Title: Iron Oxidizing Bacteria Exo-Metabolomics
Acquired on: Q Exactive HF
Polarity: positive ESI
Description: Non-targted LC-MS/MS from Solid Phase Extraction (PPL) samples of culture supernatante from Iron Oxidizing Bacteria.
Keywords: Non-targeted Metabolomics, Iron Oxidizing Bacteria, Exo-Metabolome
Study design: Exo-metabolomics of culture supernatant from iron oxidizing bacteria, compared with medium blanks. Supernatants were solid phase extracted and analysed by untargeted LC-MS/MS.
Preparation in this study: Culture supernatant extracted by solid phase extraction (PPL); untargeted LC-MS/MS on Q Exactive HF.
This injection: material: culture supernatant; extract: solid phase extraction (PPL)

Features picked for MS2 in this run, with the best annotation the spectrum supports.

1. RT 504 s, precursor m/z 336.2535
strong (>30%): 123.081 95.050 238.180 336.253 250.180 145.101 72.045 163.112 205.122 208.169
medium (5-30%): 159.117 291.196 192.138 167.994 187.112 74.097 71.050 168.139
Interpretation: Composition C20H34NO3+; not identified further.
Peaks:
  m/z 71.050 C4H7O+
  m/z 72.045 C3H6NO+
  m/z 74.097 C4H12N+
  m/z 95.050 C6H7O+
  m/z 123.081 C8H11O+
  m/z 145.101 C11H13+
  m/z 159.117 C12H15+
  m/z 163.112 C11H15O+
  m/z 168.139 C10H18NO+
  m/z 192.138 C12H18NO+
  m/z 205.122 C13H17O2+
  m/z 208.169 C13H22NO+
  m/z 238.180 C14H24NO2+ loss of C6H10O
  m/z 250.180 C15H24NO2+ loss of C5H10O
  m/z 291.196 C18H27O3+ loss of C2H7N
  m/z 336.253 C20H34NO3+ (precursor)

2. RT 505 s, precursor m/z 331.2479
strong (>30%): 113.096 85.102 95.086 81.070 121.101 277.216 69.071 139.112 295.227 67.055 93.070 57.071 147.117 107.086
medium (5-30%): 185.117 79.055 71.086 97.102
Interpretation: C18H35O5+; most likely C18H34O5 as [M+H]+. No structure assigned. Class: Fatty Acyls.
Peaks:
  m/z 57.071 C4H9+
  m/z 67.055 C5H7+
  m/z 69.071 C5H9+
  m/z 71.086 C5H11+
  m/z 79.055 C6H7+
  m/z 81.070 C6H9+
  m/z 85.102 C6H13+
  m/z 93.070 C7H9+
  m/z 95.086 C7H11+
  m/z 97.102 C7H13+
  m/z 107.086 C8H11+
  m/z 113.096 C7H13O+
  m/z 121.101 C9H13+
  m/z 139.112 C9H15O+
  m/z 147.117 C11H15+
  m/z 185.117 C10H17O3+
  m/z 295.227 C18H31O3+ loss of 2 H2O

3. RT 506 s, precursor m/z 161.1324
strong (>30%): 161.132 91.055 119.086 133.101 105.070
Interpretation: Composition C12H17+; not identified further.
Peaks:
  m/z 91.055 C7H7+ loss of C5H10
  m/z 105.070 C8H9+ loss of C4H8
  m/z 119.086 C9H11+ loss of C3H6
  m/z 133.101 C10H13+ loss of C2H4
  m/z 161.132 C12H17+ (precursor)

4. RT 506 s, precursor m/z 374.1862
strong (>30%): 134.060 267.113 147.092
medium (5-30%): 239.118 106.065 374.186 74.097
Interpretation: C23H24N3O2+; most likely C23H23N3O2 as [M+H]+. No structure assigned. Class: Benzene and substituted derivatives.
Peaks:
  m/z 74.097 C4H12N+
  m/z 106.065 C7H8N+
  m/z 134.060 C8H8NO+
  m/z 147.092 C9H11N2+
  m/z 239.118 C15H15N2O+
  m/z 267.113 C16H15N2O2+
  m/z 374.186 C23H24N3O2+ (precursor)

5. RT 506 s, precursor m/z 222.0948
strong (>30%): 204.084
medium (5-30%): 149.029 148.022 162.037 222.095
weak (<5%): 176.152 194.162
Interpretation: C12H16NOS+; most likely C12H15NOS as [M+H]+. No structure assigned.
Peaks:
  m/z 148.022 C8H6NS+ loss of C4H10O
  m/z 149.029 C8H7NS+•
  m/z 162.037 C9H8NS+ loss of C3H8O
  m/z 204.084 C12H14NS+ loss of H2O
  m/z 222.095 C12H16NOS+ (precursor)

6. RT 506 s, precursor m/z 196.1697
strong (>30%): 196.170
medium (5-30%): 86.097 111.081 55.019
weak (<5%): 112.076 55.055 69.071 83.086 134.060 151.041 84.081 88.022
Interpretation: C12H22NO+; most likely C12H21NO as [M+H]+. No structure assigned.
Structure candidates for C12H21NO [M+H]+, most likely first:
  0.49 1-piperidin-1-ylhept-2-en-1-one, CCCCC=CC(=O)N1CCCCC1
  0.51 not listed
Peaks:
  m/z 55.019 C3H3O+
  m/z 55.055 C4H7+
  m/z 69.071 C5H9+
  m/z 83.086 C6H11+
  m/z 86.097 C5H12N+
  m/z 111.081 C7H11O+ loss of C5H11N
  m/z 112.076 C6H10NO+ loss of C6H12
  m/z 196.170 C12H22NO+ (precursor)

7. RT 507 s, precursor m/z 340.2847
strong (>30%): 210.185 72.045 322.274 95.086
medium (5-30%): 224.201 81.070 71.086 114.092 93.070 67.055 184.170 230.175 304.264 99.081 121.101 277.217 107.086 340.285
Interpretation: Composition C20H38NO3+; not identified further.
Peaks:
  m/z 67.055 C5H7+
  m/z 71.086 C5H11+
  m/z 72.045 C3H6NO+
  m/z 81.070 C6H9+
  m/z 93.070 C7H9+
  m/z 95.086 C7H11+
  m/z 99.081 C6H11O+
  m/z 107.086 C8H11+
  m/z 114.092 C6H12NO+
  m/z 121.101 C9H13+
  m/z 184.170 C11H22NO+
  m/z 210.185 C13H24NO+
  m/z 224.201 C14H26NO+
  m/z 230.175 C12H24NO3+
  m/z 277.217 C18H29O2+ loss of C2H9NO
  m/z 304.264 C20H34NO+ loss of 2 H2O
  m/z 322.274 C20H36NO2+ loss of H2O
  m/z 340.285 C20H38NO3+ (precursor)

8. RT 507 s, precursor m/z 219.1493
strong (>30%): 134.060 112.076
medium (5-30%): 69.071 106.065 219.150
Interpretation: C13H19N2O+; most likely C13H18N2O as [M+H]+. No structure assigned.
Structure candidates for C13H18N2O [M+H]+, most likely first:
  0.16 N-methyl-N-phenylpiperidine-1-carboxamide, CN(C(=O)N1CCCCC1)c1ccccc1
  0.84 not listed
Peaks:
  m/z 69.071 C5H9+
  m/z 106.065 C7H8N+
  m/z 112.076 C6H10NO+
  m/z 134.060 C8H8NO+ loss of C5H11N
  m/z 219.150 C13H19N2O+ (precursor)

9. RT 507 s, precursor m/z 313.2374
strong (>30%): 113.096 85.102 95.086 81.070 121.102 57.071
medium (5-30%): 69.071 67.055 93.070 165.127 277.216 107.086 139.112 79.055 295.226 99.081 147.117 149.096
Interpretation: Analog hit: FA 18:1;O2 | [M+H-H2O]+ | delta +15.9949 | +O. That gives C18H33O4+. The formula is firmer than the structure.
Peaks:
  m/z 57.071 C4H9+
  m/z 67.055 C5H7+
  m/z 69.071 C5H9+
  m/z 79.055 C6H7+
  m/z 81.070 C6H9+
  m/z 85.102 C6H13+
  m/z 93.070 C7H9+
  m/z 95.086 C7H11+
  m/z 99.081 C6H11O+
  m/z 107.086 C8H11+
  m/z 113.096 C7H13O+
  m/z 121.102 C9H13+
  m/z 139.112 C9H15O+
  m/z 147.117 C11H15+
  m/z 149.096 C10H13O+
  m/z 165.127 C11H17O+

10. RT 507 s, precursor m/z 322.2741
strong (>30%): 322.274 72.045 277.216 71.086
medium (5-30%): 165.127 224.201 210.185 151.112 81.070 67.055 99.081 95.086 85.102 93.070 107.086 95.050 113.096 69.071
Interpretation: Composition C20H36NO2+; not identified further. May be an in-source fragment of 7.
Peaks:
  m/z 67.055 C5H7+
  m/z 69.071 C5H9+
  m/z 71.086 C5H11+
  m/z 72.045 C3H6NO+
  m/z 81.070 C6H9+
  m/z 85.102 C6H13+
  m/z 93.070 C7H9+
  m/z 95.050 C6H7O+
  m/z 95.086 C7H11+
  m/z 99.081 C6H11O+
  m/z 107.086 C8H11+
  m/z 113.096 C7H13O+
  m/z 151.112 C10H15O+
  m/z 165.127 C11H17O+
  m/z 210.185 C13H24NO+
  m/z 224.201 C14H26NO+ loss of C6H10O
  m/z 277.216 C18H29O2+ loss of C2H7N
  m/z 322.274 C20H36NO2+ (precursor)

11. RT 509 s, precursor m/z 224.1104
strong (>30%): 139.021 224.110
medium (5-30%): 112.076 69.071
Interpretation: C12H18NOS+; most likely C12H17NOS as [M+H]+. No structure assigned.
Structure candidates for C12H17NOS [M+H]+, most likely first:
  0.22 (4,5-dimethylthiophen-2-yl)-piperidin-1-ylmethanone, Cc1cc(C(=O)N2CCCCC2)sc1C
  0.78 not listed
Peaks:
  m/z 69.071 C5H9+
  m/z 112.076 C6H10NO+
  m/z 139.021 C7H7OS+ loss of C5H11N
  m/z 224.110 C12H18NOS+ (precursor)

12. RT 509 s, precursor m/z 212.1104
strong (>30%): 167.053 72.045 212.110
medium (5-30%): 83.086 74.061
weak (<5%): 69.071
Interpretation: C11H18NOS+; most likely C11H17NOS as [M+H]+. No structure assigned. Class: Thiophenes.
Peaks:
  m/z 72.045 C3H6NO+
  m/z 74.061 C3H8NO+
  m/z 83.086 C6H11+
  m/z 167.053 C9H11OS+ loss of C2H7N
  m/z 212.110 C11H18NOS+ (precursor)

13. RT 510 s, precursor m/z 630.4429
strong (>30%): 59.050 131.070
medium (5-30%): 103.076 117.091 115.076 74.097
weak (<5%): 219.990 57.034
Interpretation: C30H64NO12+; most likely C30H60O12 as [M+NH4]+. No structure assigned.
Structure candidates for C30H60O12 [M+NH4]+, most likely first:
  0.11 CC(O)COC(C)COC(C)COC(C)COC(C)COC(C)COC(C)COC(C)COC(C)COC(C)C(=O)O (in silico)
  0.04 CC(O)COC(C)COC(C)COC(C)COC(C)COC(C)COC(C)COC(C)COC(C)COCCC(=O)O
  0.85 not listed
Peaks:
  m/z 59.050 C3H7O+
  m/z 103.076 C5H11O2+
  m/z 115.076 C6H11O2+
  m/z 117.091 C6H13O2+
  m/z 131.070 C6H11O3+

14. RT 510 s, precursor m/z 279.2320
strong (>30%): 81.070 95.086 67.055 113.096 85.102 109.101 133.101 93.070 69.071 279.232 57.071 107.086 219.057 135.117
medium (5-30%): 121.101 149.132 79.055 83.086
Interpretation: Composition C18H31O2+; not identified further. Class: Fatty Acyls.
Peaks:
  m/z 57.071 C4H9+
  m/z 67.055 C5H7+
  m/z 69.071 C5H9+
  m/z 79.055 C6H7+
  m/z 81.070 C6H9+
  m/z 83.086 C6H11+
  m/z 85.102 C6H13+
  m/z 93.070 C7H9+
  m/z 95.086 C7H11+
  m/z 107.086 C8H11+
  m/z 109.101 C8H13+
  m/z 113.096 C7H13O+
  m/z 121.101 C9H13+
  m/z 133.101 C10H13+
  m/z 135.117 C10H15+
  m/z 149.132 C11H17+
  m/z 279.232 C18H31O2+ (precursor)

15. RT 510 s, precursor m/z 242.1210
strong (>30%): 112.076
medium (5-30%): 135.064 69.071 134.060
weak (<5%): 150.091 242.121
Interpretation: Ion formula probably C12H20NO2S+.
Peaks:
  m/z 69.071 C5H9+
  m/z 112.076 C6H10NO+
  m/z 134.060 C8H8NO+
  m/z 150.091 C9H12NO+ loss of C3H8OS
  m/z 242.121 C12H20NO2S+ (precursor)

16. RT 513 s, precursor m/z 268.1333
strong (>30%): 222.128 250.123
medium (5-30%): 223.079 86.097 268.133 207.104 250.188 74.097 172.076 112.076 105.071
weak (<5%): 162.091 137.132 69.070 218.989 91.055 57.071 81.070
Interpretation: C17H18NO2+; most likely C17H17NO2 as [M+H]+. No structure assigned. Class: Benzene and substituted derivatives.
Peaks:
  m/z 57.071 C4H9+
  m/z 69.070 C5H9+
  m/z 86.097 C5H12N+
  m/z 91.055 C7H7+
  m/z 105.071 C8H9+
  m/z 112.076 C6H10NO+
  m/z 162.091 C10H12NO+
  m/z 172.076 C11H10NO+ loss of C6H8O
  m/z 222.128 C16H16N+ loss of CH2O2
  m/z 250.123 C17H16NO+ loss of H2O
  m/z 268.133 C17H18NO2+ (precursor)

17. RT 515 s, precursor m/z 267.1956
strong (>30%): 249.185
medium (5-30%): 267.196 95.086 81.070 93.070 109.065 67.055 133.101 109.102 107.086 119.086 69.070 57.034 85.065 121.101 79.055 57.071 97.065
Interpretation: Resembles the [M+H-2H2O]+ spectrum of FA 18:2;O3 (m/z 293.2111); the precursor differs by -C2H2. That gives C16H27O3+. The link is tentative.
Peaks:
  m/z 57.071 C4H9+
  m/z 67.055 C5H7+
  m/z 69.070 C5H9+
  m/z 79.055 C6H7+
  m/z 81.070 C6H9+
  m/z 93.070 C7H9+
  m/z 95.086 C7H11+
  m/z 97.065 C6H9O+
  m/z 107.086 C8H11+
  m/z 109.065 C7H9O+
  m/z 109.102 C8H13+
  m/z 119.086 C9H11+
  m/z 121.101 C9H13+
  m/z 133.101 C10H13+
  m/z 249.185 C16H25O2+ loss of H2O
  m/z 267.196 C16H27O3+ (precursor)

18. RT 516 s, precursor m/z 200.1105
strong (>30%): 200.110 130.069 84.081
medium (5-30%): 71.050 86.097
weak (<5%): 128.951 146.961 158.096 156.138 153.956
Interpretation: Composition C10H18NOS+; not identified further.
Peaks:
  m/z 71.050 C4H7O+
  m/z 84.081 C5H10N+
  m/z 86.097 C5H12N+
  m/z 130.069 C6H12NS+ loss of C4H6O
  m/z 156.138 C9H18NO+ loss of CS
  m/z 200.110 C10H18NOS+ (precursor)

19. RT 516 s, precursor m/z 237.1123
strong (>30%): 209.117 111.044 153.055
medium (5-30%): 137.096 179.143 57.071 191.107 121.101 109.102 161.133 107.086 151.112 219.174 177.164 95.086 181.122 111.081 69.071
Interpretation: Composition C13H17O4+; not identified further.
Structure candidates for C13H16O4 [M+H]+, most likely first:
  0.11 CC1(C)CC(=O)C2=C(C1)OC1OC(=O)CC21C
  0.06 CC1(C)CC(=O)C2=C(C1)OC1(CCC(=O)O1)C2
  0.83 not listed
Peaks:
  m/z 57.071 C4H9+
  m/z 69.071 C5H9+
  m/z 95.086 C7H11+
  m/z 107.086 C8H11+
  m/z 109.102 C8H13+
  m/z 111.044 C6H7O2+
  m/z 111.081 C7H11O+
  m/z 121.101 C9H13+
  m/z 137.096 C9H13O+
  m/z 151.112 C10H15O+ loss of C3H2O3
  m/z 153.055 C8H9O3+ loss of C5H8O
  m/z 181.122 C11H17O2+ loss of C2O2
  m/z 191.107 C12H15O2+ loss of CH2O2
  m/z 209.117 C12H17O3+ loss of CO

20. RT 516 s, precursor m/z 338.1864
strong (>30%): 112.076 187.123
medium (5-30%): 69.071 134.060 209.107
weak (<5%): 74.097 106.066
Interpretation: C20H24N3O2+; most likely C20H23N3O2 as [M+H]+. No structure assigned.
Peaks:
  m/z 69.071 C5H9+
  m/z 74.097 C4H12N+
  m/z 112.076 C6H10NO+
  m/z 134.060 C8H8NO+
  m/z 187.123 C12H15N2+
  m/z 209.107 C14H13N2+

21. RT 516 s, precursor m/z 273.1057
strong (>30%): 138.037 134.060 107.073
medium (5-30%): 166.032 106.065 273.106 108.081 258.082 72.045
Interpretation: C15H17N2OS+; most likely C15H16N2OS as [M+H]+. No structure assigned. Class: Benzene and substituted derivatives.
Peaks:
  m/z 72.045 C3H6NO+
  m/z 106.065 C7H8N+
  m/z 107.073 C7H9N+•
  m/z 108.081 C7H10N+
  m/z 134.060 C8H8NO+
  m/z 138.037 C7H8NS+
  m/z 166.032 C8H8NOS+
  m/z 273.106 C15H17N2OS+ (precursor)

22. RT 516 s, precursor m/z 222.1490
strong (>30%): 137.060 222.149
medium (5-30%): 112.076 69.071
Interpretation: Composition C13H20NO2+; not identified further.
Peaks:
  m/z 69.071 C5H9+
  m/z 112.076 C6H10NO+
  m/z 137.060 C8H9O2+ loss of C5H11N
  m/z 222.149 C13H20NO2+ (precursor)

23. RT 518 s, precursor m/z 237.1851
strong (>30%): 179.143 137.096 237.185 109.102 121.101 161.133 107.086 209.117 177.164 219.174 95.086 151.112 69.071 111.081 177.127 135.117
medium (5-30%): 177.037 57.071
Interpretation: Composition C15H25O2+; not identified further. Class: Prenol lipids.
Peaks:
  m/z 57.071 C4H9+
  m/z 69.071 C5H9+
  m/z 95.086 C7H11+
  m/z 107.086 C8H11+
  m/z 109.102 C8H13+
  m/z 111.081 C7H11O+
  m/z 121.101 C9H13+
  m/z 135.117 C10H15+
  m/z 137.096 C9H13O+
  m/z 151.112 C10H15O+ loss of C5H10O
  m/z 161.133 C12H17+ loss of C3H8O2
  m/z 177.127 C12H17O+ loss of C3H8O
  m/z 177.164 C13H21+ loss of C2H4O2
  m/z 179.143 C12H19O+ loss of C3H6O
  m/z 219.174 C15H23O+ loss of H2O
  m/z 237.185 C15H25O2+ (precursor)

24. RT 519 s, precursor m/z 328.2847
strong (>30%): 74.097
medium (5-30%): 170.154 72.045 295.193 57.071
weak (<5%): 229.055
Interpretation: Composition C19H38NO3+; not identified further.
Peaks:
  m/z 57.071 C4H9+
  m/z 72.045 C3H6NO+
  m/z 74.097 C4H12N+
  m/z 170.154 C10H20NO+

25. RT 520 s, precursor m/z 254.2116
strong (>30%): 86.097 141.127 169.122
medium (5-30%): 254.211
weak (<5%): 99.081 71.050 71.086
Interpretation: Composition C15H28NO2+; not identified further.
Peaks:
  m/z 71.050 C4H7O+
  m/z 86.097 C5H12N+
  m/z 99.081 C6H11O+
  m/z 141.127 C9H17O+
  m/z 169.122 C10H17O2+ loss of C5H11N
  m/z 254.211 C15H28NO2+ (precursor)

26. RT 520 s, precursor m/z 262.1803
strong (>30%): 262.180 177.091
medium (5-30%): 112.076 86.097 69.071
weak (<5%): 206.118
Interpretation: Composition C16H24NO2+; not identified further. Class: Piperidines.
Peaks:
  m/z 69.071 C5H9+
  m/z 86.097 C5H12N+
  m/z 112.076 C6H10NO+
  m/z 177.091 C11H13O2+ loss of C5H11N
  m/z 206.118 C12H16NO2+ loss of C4H8
  m/z 262.180 C16H24NO2+ (precursor)

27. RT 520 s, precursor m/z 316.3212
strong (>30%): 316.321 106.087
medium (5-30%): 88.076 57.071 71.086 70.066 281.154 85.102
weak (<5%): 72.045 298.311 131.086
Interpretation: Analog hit: 2,2'-(Tetradecylimino)diethanol | CCCCCCCCCCCCCCN(CCO)CCO | [M+H]+ | delta +14.0157 | +CH2. That gives C19H41NO2 ([M+H]+). The link is tentative.
Peaks:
  m/z 57.071 C4H9+
  m/z 70.066 C4H8N+
  m/z 71.086 C5H11+
  m/z 85.102 C6H13+
  m/z 88.076 C4H10NO+
  m/z 106.087 C4H12NO2+
  m/z 298.311 C19H40NO+ loss of H2O
  m/z 316.321 C19H42NO2+ (precursor)

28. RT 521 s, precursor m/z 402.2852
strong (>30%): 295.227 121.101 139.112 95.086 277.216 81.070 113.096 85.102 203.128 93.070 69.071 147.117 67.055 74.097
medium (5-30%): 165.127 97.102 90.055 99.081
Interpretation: Composition C21H40NO6+; not identified further.
Peaks:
  m/z 67.055 C5H7+
  m/z 69.071 C5H9+
  m/z 74.097 C4H12N+
  m/z 81.070 C6H9+
  m/z 85.102 C6H13+
  m/z 90.055 C3H8NO2+
  m/z 93.070 C7H9+
  m/z 95.086 C7H11+
  m/z 97.102 C7H13+
  m/z 99.081 C6H11O+
  m/z 113.096 C7H13O+
  m/z 121.101 C9H13+
  m/z 139.112 C9H15O+
  m/z 147.117 C11H15+
  m/z 165.127 C11H17O+
  m/z 203.128 C10H19O4+
  m/z 277.216 C18H29O2+
  m/z 295.227 C18H31O3+

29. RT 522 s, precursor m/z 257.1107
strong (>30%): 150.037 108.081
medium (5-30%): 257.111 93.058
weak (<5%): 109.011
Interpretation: C15H17N2S+; most likely C15H16N2S as [M+H]+. No structure assigned. Class: Benzene and substituted derivatives.
Structure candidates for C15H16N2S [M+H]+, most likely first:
  0.11 Cc1ccccc1NC(=S)N(C)c1ccccc1 (in silico)
  0.06 1-methyl-3-(4-methylphenyl)-1-phenylthiourea, Cc1ccc(NC(=S)N(C)c2ccccc2)cc1
  0.83 not listed
Peaks:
  m/z 108.081 C7H10N+
  m/z 150.037 C8H8NS+
  m/z 257.111 C15H17N2S+ (precursor)
